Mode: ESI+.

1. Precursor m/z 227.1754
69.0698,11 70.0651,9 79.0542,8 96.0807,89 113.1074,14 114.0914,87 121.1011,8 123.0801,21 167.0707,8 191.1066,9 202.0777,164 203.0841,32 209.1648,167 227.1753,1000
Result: Composition C12H23N2O2+; not identified further. Confidence 0.95. Retention time: 141 s.
Peaks: 227.1753: C12H23N2O2+ (precursor); 209.1648: C12H21N2O+ (loss of H2O); 123.0801: C8H11O+; 121.1011: C9H13+; 114.0914: C6H12NO+; 113.1074: C6H13N2+; 96.0807: C6H10N+; 79.0542: C6H7+; 70.0651: C4H8N+; 69.0698: C5H9+

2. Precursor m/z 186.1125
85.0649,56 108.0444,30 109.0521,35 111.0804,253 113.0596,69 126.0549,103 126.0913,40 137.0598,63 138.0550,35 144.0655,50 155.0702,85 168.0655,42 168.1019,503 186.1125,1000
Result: Composition C9H16NO3+; not identified further. Confidence 1.00. Retention time: 141 s.
Peaks: 186.1125: C9H16NO3+ (precursor); 168.1019: C9H14NO2+ (loss of H2O); 155.0702: C8H11O3+ (loss of CH5N); 144.0655: C6H10NO3+ (loss of C3H6); 138.0550: C7H8NO2+ (loss of C2H8O); 137.0598: C8H9O2+ (loss of CH7NO); 126.0913: C7H12NO+ (loss of C2H4O2); 126.0549: C6H8NO2+ (loss of C3H8O); 113.0596: C6H9O2+ (loss of C3H7NO); 111.0804: C7H11O+ (loss of C2H5NO2); 108.0444: C6H6NO+ (loss of C3H10O2); 85.0649: C5H9O+

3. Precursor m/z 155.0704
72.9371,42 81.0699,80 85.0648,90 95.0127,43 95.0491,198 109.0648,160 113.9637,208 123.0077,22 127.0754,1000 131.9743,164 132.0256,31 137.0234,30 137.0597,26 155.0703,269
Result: Composition C8H11O3+; not identified further. Confidence 0.99. Retention time: 142 s.
Peaks: 155.0703: C8H11O3+ (precursor); 127.0754: C7H11O2+ (loss of CO); 109.0648: C7H9O+ (loss of CH2O2); 95.0491: C6H7O+ (loss of C2H4O2); 95.0127: C5H3O2+ (loss of C3H8O); 85.0648: C5H9O+ (loss of C3H2O2); 81.0699: C6H9+ (loss of C2H2O3)

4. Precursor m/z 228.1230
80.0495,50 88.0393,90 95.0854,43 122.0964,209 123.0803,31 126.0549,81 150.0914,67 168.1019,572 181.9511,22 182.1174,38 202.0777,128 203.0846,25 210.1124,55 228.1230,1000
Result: Ion C11H18NO4+, likely [M+H]+ of C11H17NO4; structure open. Likely class: Carboxylic acids and derivatives. Confidence 0.70. Retention time: 145 s.
Peaks: 228.1230: C11H18NO4+ (precursor); 210.1124: C11H16NO3+ (loss of H2O); 182.1174: C10H16NO2+ (loss of CH2O2); 168.1019: C9H14NO2+ (loss of C2H4O2); 150.0914: C9H12NO+ (loss of C2H6O3); 126.0549: C6H8NO2+; 123.0803: C8H11O+; 122.0964: C8H12N+; 95.0854: C7H11+; 88.0393: C3H6NO2+; 80.0495: C5H6N+

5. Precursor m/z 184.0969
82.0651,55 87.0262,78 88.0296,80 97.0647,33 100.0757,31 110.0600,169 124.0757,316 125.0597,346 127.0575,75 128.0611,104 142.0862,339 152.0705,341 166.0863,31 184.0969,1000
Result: Composition C9H14NO3+; not identified further. Confidence 1.00. Retention time: 146 s.
Peaks: 184.0969: C9H14NO3+ (precursor); 166.0863: C9H12NO2+ (loss of H2O); 152.0705: C8H10NO2+ (loss of CH4O); 142.0862: C7H12NO2+ (loss of C2H2O); 125.0597: C7H9O2+ (loss of C2H5NO); 124.0757: C7H10NO+ (loss of C2H4O2); 110.0600: C6H8NO+ (loss of C3H6O2); 100.0757: C5H10NO+ (loss of C4H4O2); 97.0647: C6H9O+ (loss of C3H5NO2); 82.0651: C5H8N+

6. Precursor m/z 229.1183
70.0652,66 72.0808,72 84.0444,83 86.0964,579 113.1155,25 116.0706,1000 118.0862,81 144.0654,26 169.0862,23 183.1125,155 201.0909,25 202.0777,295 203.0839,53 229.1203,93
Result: Ion C10H17N2O4+, likely [M+H]+ of C10H16N2O4; structure open. Likely class: Carboxylic acids and derivatives. Confidence 0.87. Retention time: 148 s.
Peaks: 229.1203: C10H17N2O4+ (precursor); 183.1125: C9H15N2O2+ (loss of CH2O2); 118.0862: C5H12NO2+; 116.0706: C5H10NO2+; 86.0964: C5H12N+; 84.0444: C4H6NO+; 72.0808: C4H10N+; 70.0652: C4H8N+
Possible structures for C10H16N2O4 [M+H]+ (probability): Pyroglutamylvaline, CC(C)C(NC(=O)C1CCC(=O)N1)C(=O)O (0.23); Hydroxyprolyl-Proline, O=C(O)C1CCCN1C(=O)C1CC(O)CN1 (0.03); CC(C)C(N)C(=O)N1C(=O)CCC1C(=O)O (0.03); other (0.71)

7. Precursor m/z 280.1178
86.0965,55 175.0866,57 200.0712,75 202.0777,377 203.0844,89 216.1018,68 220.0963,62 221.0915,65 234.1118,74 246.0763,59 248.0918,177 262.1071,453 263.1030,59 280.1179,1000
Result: Composition C14H18NO5+; not identified further. Confidence 0.99. Retention time: 150 s.
Peaks: 280.1179: C14H18NO5+ (precursor); 262.1071: C14H16NO4+ (loss of H2O); 248.0918: C13H14NO4+ (loss of CH4O); 246.0763: C13H12NO4+ (loss of CH6O); 234.1118: C13H16NO3+ (loss of CH2O2); 220.0963: C12H14NO3+ (loss of C2H4O2); 216.1018: C13H14NO2+ (loss of CH2O2 + H2O); 200.0712: C12H10NO2+ (loss of C2H8O3); 86.0965: C5H12N+

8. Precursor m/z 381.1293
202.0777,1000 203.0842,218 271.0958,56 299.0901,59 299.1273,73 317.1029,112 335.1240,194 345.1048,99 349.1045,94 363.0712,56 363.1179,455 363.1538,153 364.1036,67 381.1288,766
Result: Best formula C17H20N2O8 as [M+H]+; not identified further. Retention time: 152 s.
Peaks: 381.1288: C17H21N2O8+ (precursor); 364.1036: C17H18NO8+ (loss of NH3); 363.1179: C17H19N2O7+ (loss of H2O); 335.1240: C16H19N2O6+ (loss of CH2O2); 271.0958: C16H15O4+

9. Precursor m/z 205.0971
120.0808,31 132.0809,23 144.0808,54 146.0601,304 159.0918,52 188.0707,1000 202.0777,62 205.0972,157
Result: C11H12N2O2, seen as [M+H]+. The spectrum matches Tryptophan, c1cccc2c(CC(N)C(=O)O)c[nH]c12 (MSI level 2). The isomer O=C(O)CNCc1c[nH]c2ccccc12 fits about as well. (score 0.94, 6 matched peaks). Retention time: 153 s.
Peaks: 205.0972: C11H13N2O2+ (precursor); 188.0707: C11H10NO2+ (loss of NH3); 159.0918: C10H11N2+ (loss of CH2O2); 146.0601: C9H8NO+ (loss of C2H5NO); 144.0808: C10H10N+ (loss of CH3NO2); 132.0809: C9H10N+ (loss of C2H3NO2)

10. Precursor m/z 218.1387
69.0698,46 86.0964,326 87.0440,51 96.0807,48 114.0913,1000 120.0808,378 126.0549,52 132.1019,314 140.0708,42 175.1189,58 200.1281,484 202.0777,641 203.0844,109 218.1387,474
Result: Composition C10H20NO4+; not identified further. Confidence 1.00. Retention time: 156 s.
Peaks: 218.1387: C10H20NO4+ (precursor); 200.1281: C10H18NO3+ (loss of H2O); 140.0708: C7H10NO2+ (loss of C3H10O2); 132.1019: C6H14NO2+ (loss of C4H6O2); 120.0808: C8H10N+ (loss of C2H10O4); 114.0913: C6H12NO+; 96.0807: C6H10N+; 87.0440: C4H7O2+; 86.0964: C5H12N+; 69.0698: C5H9+

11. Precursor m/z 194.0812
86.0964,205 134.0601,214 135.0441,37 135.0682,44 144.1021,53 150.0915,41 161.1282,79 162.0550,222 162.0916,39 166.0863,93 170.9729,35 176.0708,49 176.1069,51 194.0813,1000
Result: Composition C10H12NO3+; not identified further. Confidence 0.99. Retention time: 156 s.
Peaks: 194.0813: C10H12NO3+ (precursor); 176.0708: C10H10NO2+ (loss of H2O); 166.0863: C9H12NO2+ (loss of CO); 162.0550: C9H8NO2+ (loss of CH4O); 150.0915: C9H12NO+ (loss of CO2); 135.0682: C8H9NO+•; 135.0441: C8H7O2+ (loss of C2H5NO); 134.0601: C8H8NO+ (loss of C2H4O2)

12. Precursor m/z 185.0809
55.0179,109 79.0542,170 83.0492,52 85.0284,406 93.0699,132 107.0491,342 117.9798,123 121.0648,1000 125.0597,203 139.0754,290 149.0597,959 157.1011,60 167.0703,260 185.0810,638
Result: Composition C9H13O4+; not identified further. Confidence 1.00. Retention time: 157 s.
Peaks: 185.0810: C9H13O4+ (precursor); 167.0703: C9H11O3+ (loss of H2O); 149.0597: C9H9O2+ (loss of 2 H2O); 139.0754: C8H11O2+ (loss of CH2O2); 125.0597: C7H9O2+ (loss of C2H4O2); 121.0648: C8H9O+ (loss of CH2O2 + H2O); 107.0491: C7H7O+ (loss of C2H6O3); 93.0699: C7H9+ (loss of C2H4O4); 85.0284: C4H5O2+; 83.0492: C5H7O+; 79.0542: C6H7+; 55.0179: C3H3O+

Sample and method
Listed for the study as a whole: Synechococcus, environmental samples
MS platform: Orbitrap Exploris 480
Preparation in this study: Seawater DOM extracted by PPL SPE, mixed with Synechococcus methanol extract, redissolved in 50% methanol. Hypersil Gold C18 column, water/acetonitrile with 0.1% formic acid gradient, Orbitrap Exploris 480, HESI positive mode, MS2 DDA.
Material: marine DOM extract only
Method: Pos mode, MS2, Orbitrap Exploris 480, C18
Data set: DOM Interlab Ring Trial LCMS - Lab 26
Keywords: LCMS, DOM, Algal, Interlab
